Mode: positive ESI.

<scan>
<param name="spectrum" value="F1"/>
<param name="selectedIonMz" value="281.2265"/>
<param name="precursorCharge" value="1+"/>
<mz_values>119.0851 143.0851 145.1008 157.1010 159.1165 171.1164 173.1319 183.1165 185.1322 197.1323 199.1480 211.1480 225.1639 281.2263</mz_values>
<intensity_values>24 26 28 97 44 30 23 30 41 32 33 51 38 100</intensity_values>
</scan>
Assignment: Composition C21H29+; not identified further. (p = 1.00). Retention 10.6 min.
Assigned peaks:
- 119.0851: C9H11+ (loss of C12H18)
- 143.0851: C11H11+ (loss of C10H18)
- 145.1008: C11H13+ (loss of C10H16)
- 157.1010: C12H13+ (loss of C9H16)
- 159.1165: C12H15+ (loss of C9H14)
- 171.1164: C13H15+ (loss of C8H14)
- 173.1319: C13H17+ (loss of C8H12)
- 183.1165: C14H15+ (loss of C7H14)
- 185.1322: C14H17+ (loss of C7H12)
- 197.1323: C15H17+ (loss of C6H12)
- 199.1480: C15H19+ (loss of C6H10)
- 211.1480: C16H19+ (loss of C5H10)
- 225.1639: C17H21+ (loss of C4H8)
- 281.2263: C21H29+ precursor

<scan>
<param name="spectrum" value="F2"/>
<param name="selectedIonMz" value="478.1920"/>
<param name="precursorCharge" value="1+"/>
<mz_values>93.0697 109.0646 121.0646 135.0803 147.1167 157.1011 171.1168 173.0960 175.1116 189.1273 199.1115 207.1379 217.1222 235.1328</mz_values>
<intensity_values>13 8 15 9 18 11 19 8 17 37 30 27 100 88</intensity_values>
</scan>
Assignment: Tentative composition C20H32NO12+. (p = 0.73). Retention 10.6 min.
Assigned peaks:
- 93.0697: C7H9+
- 109.0646: C7H9O+
- 121.0646: C8H9O+
- 135.0803: C9H11O+
- 147.1167: C11H15+
- 157.1011: C12H13+
- 171.1168: C13H15+
- 173.0960: C12H13O+
- 175.1116: C12H15O+
- 189.1273: C13H17O+
- 199.1115: C14H15O+
- 207.1379: C13H19O2+
- 217.1222: C14H17O2+
- 235.1328: C14H19O3+

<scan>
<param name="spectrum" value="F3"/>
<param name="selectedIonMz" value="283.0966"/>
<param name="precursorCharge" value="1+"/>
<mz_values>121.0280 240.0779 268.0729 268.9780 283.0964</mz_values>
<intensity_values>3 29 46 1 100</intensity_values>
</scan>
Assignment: C17H15O4+; most likely C17H14O4 as [M+H]+. No structure assigned. Likely class: Flavonoids. (p = 0.98). Retention 10.6 min.
Assigned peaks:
- 121.0280: C7H5O2+ (loss of C10H10O2)
- 240.0779: C15H12O3+•
- 268.0729: C16H12O4+•
- 283.0964: C17H15O4+ precursor

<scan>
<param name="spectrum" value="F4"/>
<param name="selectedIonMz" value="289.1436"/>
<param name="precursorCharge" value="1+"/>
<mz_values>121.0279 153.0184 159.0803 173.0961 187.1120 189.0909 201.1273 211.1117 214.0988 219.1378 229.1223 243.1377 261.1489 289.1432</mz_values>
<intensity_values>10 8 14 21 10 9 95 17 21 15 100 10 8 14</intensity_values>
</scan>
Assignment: Composition C17H21O4+; not identified further. (p = 1.00). Retention 10.7 min.
Assigned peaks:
- 121.0279: C7H5O2+ (loss of C10H16O2)
- 153.0184: C7H5O4+ (loss of C10H16)
- 159.0803: C11H11O+ (loss of C6H10O3)
- 173.0961: C12H13O+ (loss of C5H8O3)
- 187.1120: C13H15O+ (loss of C4H6O3)
- 189.0909: C12H13O2+ (loss of C5H8O2)
- 201.1273: C14H17O+ (loss of C3H4O3)
- 211.1117: C15H15O+ (loss of C2H6O3)
- 214.0988: C14H14O2+•
- 219.1378: C14H19O2+ (loss of C3H2O2)
- 229.1223: C15H17O2+ (loss of C2H4O2)
- 243.1377: C16H19O2+ (loss of CH2O2)
- 289.1432: C17H21O4+ precursor

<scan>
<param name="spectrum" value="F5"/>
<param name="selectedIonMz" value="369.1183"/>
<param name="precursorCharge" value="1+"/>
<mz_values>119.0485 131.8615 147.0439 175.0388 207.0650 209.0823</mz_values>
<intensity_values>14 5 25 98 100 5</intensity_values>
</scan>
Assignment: Composition C17H21O9+; not identified further. Likely class: Cinnamic acids and derivatives. (p = 1.00). Retention 10.7 min.
Assigned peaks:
- 119.0485: C8H7O+
- 147.0439: C9H7O2+
- 175.0388: C10H7O3+ (loss of C7H14O6)
- 207.0650: C11H11O4+ (loss of C6H10O5)

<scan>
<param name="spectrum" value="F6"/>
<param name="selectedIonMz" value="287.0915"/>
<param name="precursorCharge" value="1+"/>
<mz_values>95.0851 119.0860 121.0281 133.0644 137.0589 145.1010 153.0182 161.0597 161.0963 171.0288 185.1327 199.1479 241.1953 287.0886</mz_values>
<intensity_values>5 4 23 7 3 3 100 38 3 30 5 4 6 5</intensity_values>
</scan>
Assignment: [M+H]+ of C16H14O5. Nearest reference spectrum isosakuranetin, COc1ccc(C2CC(=O)c3c(O)cc(O)cc3O2)cc1; the fit is partial, so an isomer is as likely. Belongs to Phenylpropanoids and polyketides / Flavonoids. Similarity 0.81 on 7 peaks. Retention 10.7 min.
Assigned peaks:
- 133.0644: C9H9O+ (loss of C7H6O4)
- 137.0589: C8H9O2+ (loss of C8H6O3)
- 153.0182: C7H5O4+ (loss of C9H10O)
- 161.0597: C10H9O2+ (loss of C6H6O3)
- 171.0288: C7H7O5+ (loss of C9H8)
- 287.0886: C16H15O5+ precursor

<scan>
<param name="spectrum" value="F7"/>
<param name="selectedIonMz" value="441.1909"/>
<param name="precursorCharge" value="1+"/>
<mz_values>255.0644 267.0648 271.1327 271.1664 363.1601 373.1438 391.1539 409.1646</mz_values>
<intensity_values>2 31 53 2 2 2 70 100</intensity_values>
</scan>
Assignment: C25H29O7+; most likely C25H28O7 as [M+H]+. No structure assigned. (p = 0.90). Retention 10.7 min.
Assigned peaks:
- 267.0648: C16H11O4+ (loss of C9H18O3)
- 271.1327: C17H19O3+ (loss of C8H10O4)
- 391.1539: C24H23O5+ (loss of CH6O2)
- 409.1646: C24H25O6+ (loss of CH4O)

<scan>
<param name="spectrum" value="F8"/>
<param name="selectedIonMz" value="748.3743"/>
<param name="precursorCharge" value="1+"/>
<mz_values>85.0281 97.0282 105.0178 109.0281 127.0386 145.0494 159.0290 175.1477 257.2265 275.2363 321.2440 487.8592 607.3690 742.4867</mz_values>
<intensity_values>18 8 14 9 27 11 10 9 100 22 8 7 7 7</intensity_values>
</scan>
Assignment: C35H58NO16+; most likely C35H54O16 as [M+NH4]+. No structure assigned. (p = 0.96). Retention 10.7 min.
Assigned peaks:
- 85.0281: C4H5O2+
- 97.0282: C5H5O2+
- 105.0178: C3H5O4+
- 109.0281: C6H5O2+
- 127.0386: C6H7O3+
- 145.0494: C6H9O4+
- 159.0290: C6H7O5+
- 175.1477: C13H19+
- 257.2265: C19H29+
- 275.2363: C19H31O+

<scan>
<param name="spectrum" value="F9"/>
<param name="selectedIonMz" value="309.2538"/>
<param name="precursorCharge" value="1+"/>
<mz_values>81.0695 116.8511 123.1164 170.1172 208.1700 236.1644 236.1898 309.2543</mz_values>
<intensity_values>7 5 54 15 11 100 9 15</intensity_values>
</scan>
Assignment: C18H33N2O2+; most likely C18H32N2O2 as [M+H]+. No structure assigned. (p = 0.97). Retention 10.8 min.
Assigned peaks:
- 81.0695: C6H9+
- 123.1164: C9H15+ (loss of C9H18N2O2)
- 170.1172: C9H16NO2+ (loss of C9H17N)
- 236.1644: C14H22NO2+ (loss of C4H11N)
- 309.2543: C18H33N2O2+ precursor

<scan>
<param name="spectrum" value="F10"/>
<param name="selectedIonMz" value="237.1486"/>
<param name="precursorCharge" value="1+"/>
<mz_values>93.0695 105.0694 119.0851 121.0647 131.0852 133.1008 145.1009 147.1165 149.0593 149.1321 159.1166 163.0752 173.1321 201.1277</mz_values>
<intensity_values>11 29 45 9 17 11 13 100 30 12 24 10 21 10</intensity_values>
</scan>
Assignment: C14H21O3+; most likely C14H20O3 as [M+H]+. No structure assigned. (p = 0.91). Retention 10.8 min.
Assigned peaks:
- 93.0695: C7H9+ (loss of C7H12O3)
- 105.0694: C8H9+ (loss of C6H12O3)
- 119.0851: C9H11+ (loss of C5H10O3)
- 121.0647: C8H9O+ (loss of C6H12O2)
- 131.0852: C10H11+ (loss of C4H10O3)
- 133.1008: C10H13+ (loss of C4H8O3)
- 145.1009: C11H13+ (loss of C3H8O3)
- 147.1165: C11H15+ (loss of C3H6O3)
- 149.0593: C9H9O2+ (loss of C5H12O)
- 149.1321: C11H17+ (loss of C3H4O3)
- 159.1166: C12H15+ (loss of C2H6O3)
- 163.0752: C10H11O2+ (loss of C4H10O)
- 173.1321: C13H17+ (loss of CH2O2 + H2O)
- 201.1277: C14H17O+ (loss of 2 H2O)

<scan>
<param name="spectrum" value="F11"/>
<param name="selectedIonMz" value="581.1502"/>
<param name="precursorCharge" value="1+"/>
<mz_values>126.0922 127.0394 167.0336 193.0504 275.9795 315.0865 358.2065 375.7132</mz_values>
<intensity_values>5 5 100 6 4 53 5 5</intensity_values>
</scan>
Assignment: Composition C26H29O15+; not identified further. (p = 0.96). Retention 10.8 min.
Assigned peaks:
- 127.0394: C6H7O3+
- 167.0336: C8H7O4+

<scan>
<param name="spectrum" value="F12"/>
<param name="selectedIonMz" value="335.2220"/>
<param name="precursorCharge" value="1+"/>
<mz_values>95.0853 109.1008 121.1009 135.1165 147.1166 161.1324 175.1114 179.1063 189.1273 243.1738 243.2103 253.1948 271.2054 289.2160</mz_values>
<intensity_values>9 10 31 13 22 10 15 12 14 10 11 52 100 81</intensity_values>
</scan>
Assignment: Composition C20H31O4+; not identified further. (p = 1.00). Retention 10.9 min.
Assigned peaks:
- 95.0853: C7H11+
- 109.1008: C8H13+
- 121.1009: C9H13+
- 135.1165: C10H15+
- 147.1166: C11H15+ (loss of C9H16O4)
- 161.1324: C12H17+ (loss of C8H14O4)
- 175.1114: C12H15O+ (loss of C8H16O3)
- 179.1063: C11H15O2+ (loss of C9H16O2)
- 189.1273: C13H17O+ (loss of C7H14O3)
- 243.1738: C17H23O+ (loss of C3H8O3)
- 243.2103: C18H27+ (loss of C2H4O4)
- 253.1948: C19H25+ (loss of CH6O4)
- 271.2054: C19H27O+ (loss of CH2O2 + H2O)
- 289.2160: C19H29O2+ (loss of CH2O2)

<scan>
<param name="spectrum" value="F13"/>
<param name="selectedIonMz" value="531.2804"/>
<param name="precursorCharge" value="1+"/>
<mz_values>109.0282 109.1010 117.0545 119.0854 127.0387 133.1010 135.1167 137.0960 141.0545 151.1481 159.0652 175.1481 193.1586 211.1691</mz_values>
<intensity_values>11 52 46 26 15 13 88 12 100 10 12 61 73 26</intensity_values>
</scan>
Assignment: Composition C26H43O11+; not identified further. (p = 0.99). Retention 10.9 min.
Assigned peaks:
- 109.0282: C6H5O2+
- 109.1010: C8H13+
- 117.0545: C5H9O3+
- 119.0854: C9H11+
- 127.0387: C6H7O3+
- 133.1010: C10H13+
- 135.1167: C10H15+
- 137.0960: C9H13O+
- 141.0545: C7H9O3+
- 151.1481: C11H19+
- 159.0652: C7H11O4+
- 175.1481: C13H19+
- 193.1586: C13H21O+
- 211.1691: C13H23O2+

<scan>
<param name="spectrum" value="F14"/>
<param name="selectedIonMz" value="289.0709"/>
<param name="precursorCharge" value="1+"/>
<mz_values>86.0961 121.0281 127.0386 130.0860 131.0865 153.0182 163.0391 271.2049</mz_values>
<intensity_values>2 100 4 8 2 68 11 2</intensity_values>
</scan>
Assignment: C15H13O6+; most likely C15H12O6 as [M+H]+. No structure assigned. (p = 0.99). Retention 10.9 min.
Possible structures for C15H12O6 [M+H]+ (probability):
- 2,4,4',6-tetrahydroxydibenzoylmethane, O=C(CC(=O)c1c(O)cc(O)cc1O)c1ccc(O)cc1, p=0.14
- O=C1C=C(O)C2=C(O)CC(O)(c3ccc(O)cc3)OC2=C1, p=0.14
- other, p=0.72
Assigned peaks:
- 121.0281: C7H5O2+ (loss of C8H8O4)
- 153.0182: C7H5O4+ (loss of C8H8O2)
- 163.0391: C9H7O3+ (loss of C6H6O3)

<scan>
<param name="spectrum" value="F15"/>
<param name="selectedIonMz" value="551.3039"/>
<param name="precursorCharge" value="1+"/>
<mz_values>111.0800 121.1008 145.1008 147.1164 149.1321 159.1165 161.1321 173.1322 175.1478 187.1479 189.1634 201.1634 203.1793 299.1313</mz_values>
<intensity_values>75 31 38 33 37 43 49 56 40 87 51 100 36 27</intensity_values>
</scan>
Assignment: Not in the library, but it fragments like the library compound (C=C(C)C1CCC2(C(=O)O)CCC3(C)C(CCC4C5(C)CCC(=O)C(C)(C)C5C(O)CC43C)C12) offset by +79.9568 = +O3S. That gives C30H46O7S ([M+H]+). The link is tentative. Retention 10.9 min.
Assigned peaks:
- 121.1008: C9H13+
- 145.1008: C11H13+
- 147.1164: C11H15+
- 149.1321: C11H17+
- 159.1165: C12H15+
- 161.1321: C12H17+
- 173.1322: C13H17+
- 175.1478: C13H19+
- 187.1479: C14H19+
- 189.1634: C14H21+
- 201.1634: C15H21+
- 203.1793: C15H23+
- 299.1313: C15H23O4S+

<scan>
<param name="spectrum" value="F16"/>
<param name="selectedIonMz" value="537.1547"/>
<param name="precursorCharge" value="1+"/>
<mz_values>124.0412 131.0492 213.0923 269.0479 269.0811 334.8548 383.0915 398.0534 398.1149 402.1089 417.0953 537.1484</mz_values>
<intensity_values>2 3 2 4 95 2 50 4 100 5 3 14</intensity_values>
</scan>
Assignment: No confident match or formula. Retention 10.9 min.

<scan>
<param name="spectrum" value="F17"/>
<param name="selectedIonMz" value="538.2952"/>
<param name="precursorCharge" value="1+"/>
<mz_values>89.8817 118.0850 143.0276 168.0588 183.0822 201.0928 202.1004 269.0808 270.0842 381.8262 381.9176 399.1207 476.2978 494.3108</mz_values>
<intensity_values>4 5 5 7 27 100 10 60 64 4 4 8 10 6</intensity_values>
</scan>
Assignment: Unassigned. Retention 10.9 min.

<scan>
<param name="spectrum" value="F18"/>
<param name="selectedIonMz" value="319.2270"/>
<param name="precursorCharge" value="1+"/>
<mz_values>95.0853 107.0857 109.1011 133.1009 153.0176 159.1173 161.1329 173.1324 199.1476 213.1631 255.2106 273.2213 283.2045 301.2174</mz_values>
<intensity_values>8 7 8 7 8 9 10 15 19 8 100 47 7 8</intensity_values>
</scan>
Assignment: C20H31O3+; most likely C20H30O3 as [M+H]+. No structure assigned. (p = 0.75). Retention 11.0 min.
Possible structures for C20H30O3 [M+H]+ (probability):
- Isosteviol, CC12CCC3C(CCC4C(C)(C(=O)O)CCCC34C)(CC1=O)C2, p=0.12
- Steviol, C=C1CC23CCC4C(C)(C(=O)O)CCCC4(C)C2CCC1(O)C3, p=0.04
- other, p=0.84
Assigned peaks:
- 95.0853: C7H11+
- 107.0857: C8H11+
- 109.1011: C8H13+
- 133.1009: C10H13+ (loss of C10H18O3)
- 159.1173: C12H15+ (loss of C8H16O3)
- 161.1329: C12H17+ (loss of C8H14O3)
- 173.1324: C13H17+ (loss of C7H14O3)
- 199.1476: C15H19+ (loss of C5H12O3)
- 213.1631: C16H21+ (loss of C4H10O3)
- 255.2106: C19H27+ (loss of CH2O2 + H2O)
- 273.2213: C19H29O+ (loss of CH2O2)
- 283.2045: C20H27O+ (loss of 2 H2O)

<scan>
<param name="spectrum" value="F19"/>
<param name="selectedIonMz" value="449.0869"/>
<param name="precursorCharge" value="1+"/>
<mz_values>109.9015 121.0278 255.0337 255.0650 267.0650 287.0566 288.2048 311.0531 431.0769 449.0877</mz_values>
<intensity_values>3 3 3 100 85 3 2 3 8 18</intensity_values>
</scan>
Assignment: Unassigned. Retention 11.0 min.

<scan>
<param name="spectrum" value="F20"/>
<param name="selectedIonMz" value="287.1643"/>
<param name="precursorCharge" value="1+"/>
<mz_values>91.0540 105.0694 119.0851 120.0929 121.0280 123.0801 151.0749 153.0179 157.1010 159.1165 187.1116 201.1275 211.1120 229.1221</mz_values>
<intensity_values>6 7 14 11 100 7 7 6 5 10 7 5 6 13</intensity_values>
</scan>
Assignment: Composition C18H23O3+; not identified further. (p = 0.99). Retention 11.1 min.
Assigned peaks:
- 91.0540: C7H7+ (loss of C11H16O3)
- 105.0694: C8H9+ (loss of C10H14O3)
- 119.0851: C9H11+ (loss of C9H12O3)
- 120.0929: C9H12+•
- 121.0280: C7H5O2+ (loss of C11H18O)
- 123.0801: C8H11O+ (loss of C10H12O2)
- 151.0749: C9H11O2+ (loss of C9H12O)
- 157.1010: C12H13+ (loss of C6H10O3)
- 159.1165: C12H15+ (loss of C6H8O3)
- 187.1116: C13H15O+ (loss of C5H8O2)
- 201.1275: C14H17O+ (loss of C4H6O2)
- 211.1120: C15H15O+ (loss of C3H8O2)
- 229.1221: C15H17O2+ (loss of C3H6O)

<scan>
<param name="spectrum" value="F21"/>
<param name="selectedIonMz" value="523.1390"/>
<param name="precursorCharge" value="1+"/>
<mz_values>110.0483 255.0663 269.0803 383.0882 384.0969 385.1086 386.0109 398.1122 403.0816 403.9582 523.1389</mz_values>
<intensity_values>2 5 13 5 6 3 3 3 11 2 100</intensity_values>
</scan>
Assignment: Unknown. Retention 11.1 min.

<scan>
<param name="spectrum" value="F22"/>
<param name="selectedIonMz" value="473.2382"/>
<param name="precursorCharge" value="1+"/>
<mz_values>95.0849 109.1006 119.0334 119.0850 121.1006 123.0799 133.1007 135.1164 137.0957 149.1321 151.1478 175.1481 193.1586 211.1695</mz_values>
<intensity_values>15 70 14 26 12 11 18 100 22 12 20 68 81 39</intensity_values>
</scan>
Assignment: Composition C23H37O10+; not identified further. Likely class: Fatty Acyls. (p = 0.99). Retention 11.2 min.
Assigned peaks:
- 95.0849: C7H11+
- 109.1006: C8H13+
- 119.0334: C4H7O4+
- 119.0850: C9H11+
- 121.1006: C9H13+
- 123.0799: C8H11O+
- 133.1007: C10H13+
- 135.1164: C10H15+
- 137.0957: C9H13O+
- 149.1321: C11H17+
- 151.1478: C11H19+
- 175.1481: C13H19+
- 193.1586: C13H21O+
- 211.1695: C13H23O2+

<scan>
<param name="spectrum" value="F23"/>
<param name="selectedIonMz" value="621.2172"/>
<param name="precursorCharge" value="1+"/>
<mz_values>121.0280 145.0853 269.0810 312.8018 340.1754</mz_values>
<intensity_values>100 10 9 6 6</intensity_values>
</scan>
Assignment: No confident match or formula. Retention 11.2 min.

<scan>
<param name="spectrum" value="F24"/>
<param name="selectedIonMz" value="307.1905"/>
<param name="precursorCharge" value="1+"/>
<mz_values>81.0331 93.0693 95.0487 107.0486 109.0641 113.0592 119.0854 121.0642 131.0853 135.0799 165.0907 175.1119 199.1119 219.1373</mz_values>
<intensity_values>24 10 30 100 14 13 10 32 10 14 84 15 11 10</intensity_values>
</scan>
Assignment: Composition C18H27O4+; not identified further. (p = 0.98). Retention 11.2 min.
Assigned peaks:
- 81.0331: C5H5O+
- 93.0693: C7H9+
- 95.0487: C6H7O+
- 107.0486: C7H7O+
- 109.0641: C7H9O+ (loss of C11H18O3)
- 113.0592: C6H9O2+ (loss of C12H18O2)
- 119.0854: C9H11+ (loss of C9H16O4)
- 121.0642: C8H9O+ (loss of C10H18O3)
- 131.0853: C10H11+ (loss of C8H16O4)
- 135.0799: C9H11O+ (loss of C9H16O3)
- 165.0907: C10H13O2+ (loss of C8H14O2)
- 175.1119: C12H15O+ (loss of C6H12O3)
- 219.1373: C14H19O2+ (loss of C4H8O2)

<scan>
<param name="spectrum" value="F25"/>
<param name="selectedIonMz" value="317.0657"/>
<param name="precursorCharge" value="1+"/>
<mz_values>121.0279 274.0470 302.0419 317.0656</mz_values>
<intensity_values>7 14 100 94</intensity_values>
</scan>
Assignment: Composition C16H13O7+; not identified further. (p = 1.00). Retention 11.2 min.
Assigned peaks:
- 121.0279: C7H5O2+ (loss of C9H8O5)
- 274.0470: C14H10O6+•
- 302.0419: C15H10O7+•
- 317.0656: C16H13O7+ precursor

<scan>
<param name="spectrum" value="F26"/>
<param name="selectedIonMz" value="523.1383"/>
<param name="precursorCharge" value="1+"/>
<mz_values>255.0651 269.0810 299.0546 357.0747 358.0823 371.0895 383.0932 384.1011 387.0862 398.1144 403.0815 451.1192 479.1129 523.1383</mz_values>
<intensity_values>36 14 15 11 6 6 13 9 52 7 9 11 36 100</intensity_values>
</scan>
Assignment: Unknown. Retention 11.2 min.

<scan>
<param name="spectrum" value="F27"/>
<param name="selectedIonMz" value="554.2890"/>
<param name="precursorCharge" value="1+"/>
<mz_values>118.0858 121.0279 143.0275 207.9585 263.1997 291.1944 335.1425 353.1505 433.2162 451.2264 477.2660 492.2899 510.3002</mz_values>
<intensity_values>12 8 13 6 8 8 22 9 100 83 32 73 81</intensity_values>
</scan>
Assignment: Unknown. Retention 11.2 min.

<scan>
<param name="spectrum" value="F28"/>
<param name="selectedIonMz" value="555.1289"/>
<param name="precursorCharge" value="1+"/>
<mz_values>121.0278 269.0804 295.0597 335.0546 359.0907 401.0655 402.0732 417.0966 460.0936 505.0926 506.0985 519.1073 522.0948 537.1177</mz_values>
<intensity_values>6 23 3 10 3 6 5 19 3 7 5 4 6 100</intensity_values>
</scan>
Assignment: C31H23O10+; most likely C31H22O10 as [M+H]+. No structure assigned. (p = 0.96). Retention 11.3 min.
Assigned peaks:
- 121.0278: C7H5O2+
- 269.0804: C16H13O4+
- 335.0546: C19H11O6+
- 401.0655: C23H13O7+ (loss of C8H10O3)
- 417.0966: C24H17O7+ (loss of C7H6O3)
- 519.1073: C31H19O8+ (loss of 2 H2O)
- 537.1177: C31H21O9+ (loss of H2O)

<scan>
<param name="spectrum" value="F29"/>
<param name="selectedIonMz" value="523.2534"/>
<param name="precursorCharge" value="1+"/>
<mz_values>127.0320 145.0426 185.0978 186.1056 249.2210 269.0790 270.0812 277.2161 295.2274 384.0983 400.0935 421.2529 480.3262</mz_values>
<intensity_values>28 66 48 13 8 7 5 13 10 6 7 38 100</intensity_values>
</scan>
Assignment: Unassigned. Retention 11.3 min.

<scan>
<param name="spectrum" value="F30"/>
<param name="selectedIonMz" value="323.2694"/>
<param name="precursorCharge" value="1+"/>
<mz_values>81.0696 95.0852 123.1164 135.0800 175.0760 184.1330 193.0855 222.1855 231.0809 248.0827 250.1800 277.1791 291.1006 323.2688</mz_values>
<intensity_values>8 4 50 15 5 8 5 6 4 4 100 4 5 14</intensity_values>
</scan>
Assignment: Composition C19H35N2O2+; not identified further. (p = 0.99). Retention 11.4 min.
Assigned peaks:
- 81.0696: C6H9+
- 95.0852: C7H11+
- 123.1164: C9H15+
- 135.0800: C9H11O+ (loss of C10H24N2O)
- 184.1330: C10H18NO2+ (loss of C9H17N)
- 222.1855: C14H24NO+ (loss of C5H11NO)
- 250.1800: C15H24NO2+ (loss of C4H11N)
- 323.2688: C19H35N2O2+ precursor

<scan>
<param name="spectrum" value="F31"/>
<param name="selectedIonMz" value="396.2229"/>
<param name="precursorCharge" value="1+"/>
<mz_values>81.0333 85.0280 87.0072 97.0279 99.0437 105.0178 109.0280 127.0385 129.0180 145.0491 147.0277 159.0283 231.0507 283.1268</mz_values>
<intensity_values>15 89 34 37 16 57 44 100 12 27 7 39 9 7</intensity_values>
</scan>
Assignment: C17H34NO9+; most likely C17H30O9 as [M+NH4]+. No structure assigned. Likely class: Fatty Acyls. (p = 0.99). Retention 11.4 min.
Possible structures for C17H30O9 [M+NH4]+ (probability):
- CCCCCCCCOC1OC(COC(=O)CC(=O)O)C(O)C(O)C1O (in silico), p=0.17
- other, p=0.83
Assigned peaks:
- 81.0333: C5H5O+
- 85.0280: C4H5O2+
- 87.0072: C3H3O3+
- 97.0279: C5H5O2+
- 99.0437: C5H7O2+
- 105.0178: C3H5O4+
- 109.0280: C6H5O2+
- 127.0385: C6H7O3+
- 129.0180: C5H5O4+
- 145.0491: C6H9O4+
- 147.0277: C5H7O5+
- 159.0283: C6H7O5+

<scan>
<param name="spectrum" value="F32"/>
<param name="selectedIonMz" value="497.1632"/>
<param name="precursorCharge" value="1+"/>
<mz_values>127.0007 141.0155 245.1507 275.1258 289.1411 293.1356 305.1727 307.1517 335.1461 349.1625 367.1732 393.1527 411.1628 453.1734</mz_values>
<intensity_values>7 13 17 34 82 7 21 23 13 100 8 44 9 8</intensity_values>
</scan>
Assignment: C21H30NaO12+; most likely C21H30O12 as [M+Na]+. No structure assigned. (p = 0.94). Retention 11.4 min.
Assigned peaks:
- 127.0007: C3H4NaO4+
- 141.0155: C4H6NaO4+
- 245.1507: C14H22NaO2+
- 289.1411: C15H22NaO4+
- 293.1356: C14H22NaO5+
- 335.1461: C16H24NaO6+ (loss of C5H6O6)
- 349.1625: C19H25O6+ (loss of C2H5NaO6)
- 367.1732: C19H27O7+ (loss of C2H3NaO5)
- 393.1527: C20H25O8+ (loss of CH5NaO4)
- 411.1628: C20H27O9+ (loss of CH3NaO3)

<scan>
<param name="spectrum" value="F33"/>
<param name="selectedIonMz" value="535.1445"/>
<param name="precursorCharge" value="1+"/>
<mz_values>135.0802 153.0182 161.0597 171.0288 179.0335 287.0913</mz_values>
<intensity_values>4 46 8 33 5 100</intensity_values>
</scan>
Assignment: Composition C25H27O13+; not identified further. Likely class: Flavonoids. (p = 1.00). Retention 11.4 min.
Assigned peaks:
- 153.0182: C7H5O4+
- 161.0597: C10H9O2+
- 171.0288: C7H7O5+
- 179.0335: C9H7O4+
- 287.0913: C16H15O5+

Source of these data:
Species: Sorghum bicolor
Mass spectrometer: Orbitrap Fusion
Method: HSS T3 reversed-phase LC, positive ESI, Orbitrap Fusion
Material: root
Strain: accession PI56
Dataset: Sorghum Root Metabolomics
Repository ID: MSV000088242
